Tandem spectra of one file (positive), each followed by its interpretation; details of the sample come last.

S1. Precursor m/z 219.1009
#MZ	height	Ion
113.064	1
115.057	1
129.066	1
130.073	1
131.084	4	C10H11+ loss of C3H4O3
137.060	2	C8H9O2+ loss of C5H6O
141.068	2	C11H9+ loss of C2H6O3
145.060	4
146.074	1
147.076	1
157.061	5
158.070	4
159.079	6	C11H11O+ loss of C2H4O2
160.083	2
163.074	1	C10H11O2+ loss of C3H4O
165.086	1
167.108	1
169.063	3	C12H9O+ loss of CH6O2
170.069	3
172.083	1
173.099	2
174.065	9
175.073	6	C11H11O2+ loss of C2H4O
176.117	1
186.069	2
186.996	1
187.069	4
188.084	2
189.089	29	C12H13O2+ loss of CH2O
190.095	4
191.067	1	C11H11O3+ loss of C2H4
191.105	3	C12H15O2+ loss of CO
201.088	12
202.103	2
215.024	2
219.101	100	precursor
ID: Ion formula C13H15O3+; adduct and structure open. Estimated probability 1.00. Retention 2.6 min.

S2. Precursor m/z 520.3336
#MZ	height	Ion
89.056	49
103.035	6
133.084	87	C6H13O3+
134.087	11
175.097	6	C8H15O4+
177.112	31	C8H17O4+
189.095	5
219.099	33	C13H15O3+
221.137	16	C10H21O5+
237.110	7	C13H17O4+
265.142	16	C15H21O4+
267.153	15
267.181	6
268.159	5
277.069	16
277.103	12
277.134	5
279.119	14	C15H19O5+
281.139	7	C15H21O5+
283.151	6	C15H23O5+
283.175	10	C12H27O7+
309.192	7
321.132	5
337.104	22
338.111	5
355.107	5
359.114	5
359.168	5
395.145	6
485.287	6
503.305	100	C22H47O12+ loss of NH3
504.304	20	C21H46NO12+ loss of CH4
505.317	5
517.229	5
518.278	5
520.334	70	precursor
ID: Ion formula C22H50NO12+; adduct and structure open. Estimated probability 1.00. Retention 2.6 min.

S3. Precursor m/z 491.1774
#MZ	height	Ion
85.025	9
103.037	26
127.035	43
145.048	43	C6H9O4+
154.069	5
163.059	30	C6H11O5+
167.066	4
181.047	9	C9H9O4+
185.079	100	C9H13O4+
186.081	7
205.064	5	C15H9O+
209.082	11	C11H13O4+
227.090	18	C11H15O5+
236.064	5
247.084	24
251.089	20	C13H15O5+
265.136	13
275.093	14	C8H19O10+
277.104	6	C15H17O5+
279.115	7
281.134	9
289.090	6	C12H17O8+
293.100	12	C15H17O6+ loss of C6H14O7
294.102	5
307.101	11	C12H19O9+ loss of C9H12O4
309.149	5	C20H21O3+ loss of CH10O10
311.114	5	C15H19O7+ loss of C6H12O6
312.106	24
313.132	8
320.093	5
321.111	9
341.140	5
365.129	4	C11H25O13+ loss of C10H6
455.152	8	C21H27O11+ loss of 2 H2O
489.247	10
491.177	9	precursor
ID: C21H31O13+; most likely C21H30O13 as [M+H]+. No structure assigned. Estimated probability 0.93. Retention 2.6 min.
Ranked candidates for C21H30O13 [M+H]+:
COc1cc(OC2OC(COC(=O)CC(C)(O)CC(=O)O)C(O)C(O)C2O)cc(OC)c1OC (in silico) 0.15
none of these 0.85

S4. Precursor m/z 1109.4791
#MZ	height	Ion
163.073	2
167.068	20	C9H11O3+
168.072	2
181.083	3
193.084	5	C11H13O3+
237.111	3
251.129	3
355.154	9	C21H23O5+
387.180	18
388.184	3
405.191	80
406.195	19
407.195	3
423.202	100	C22H31O8+
424.205	26
425.207	4
519.225	2
ID: Ion formula C54H77O24+; adduct and structure open. Estimated probability 1.00. Retention 2.7 min.
Ranked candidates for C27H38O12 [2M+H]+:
Ssioriside, COc1cc(CC(CO)C(COC2OCC(O)C(O)C2O)Cc2cc(OC)c(O)c(OC)c2)cc(OC)c1O 0.30
none of these 0.70

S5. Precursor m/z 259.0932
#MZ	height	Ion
105.030	1	C5H6NaO+ loss of C8H10O3
115.081	1
139.073	1	C6H12NaO2+ loss of C7H4O2
234.098	1
259.094	100	precursor
ID: C13H16NaO4+; most likely C13H16O4 as [M+Na]+. No structure assigned. This ion alone may not settle the call. Estimated probability 0.91. Retention 3.5 min.

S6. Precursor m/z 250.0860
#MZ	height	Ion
105.029	6
129.030	3
169.064	4
178.076	2
179.082	2
182.096	3
203.074	6
204.080	22	C15H10N+ loss of CH2O2
205.085	8
207.081	5	C15H11O+ loss of HNCO
222.092	4
232.074	100	C16H10NO+ loss of H2O
233.081	18
250.085	32	precursor
ID: C16H12NO2+; most likely C16H11NO2 as [M+H]+. No structure assigned. Estimated probability 0.90. Retention 5.3 min.
Ranked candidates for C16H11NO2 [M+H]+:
2-Cyano-3,3-diphenylacrylic acid, N#CC(C(=O)O)=C(c1ccccc1)c1ccccc1 0.06
6-hydroxy-11H-indeno[1,2-c]isoquinolin-5-one, O=c1c2ccccc2c2c(n1O)-c1ccccc1C2 0.03
1-nitroso-3-phenylnaphthalen-2-ol, O=Nc1c(O)c(-c2ccccc2)cc2ccccc12 0.03
none of these 0.88

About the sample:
Sample origin: Homo sapiens
MS platform: maXis
Project: DrugMetabolism
Keywords: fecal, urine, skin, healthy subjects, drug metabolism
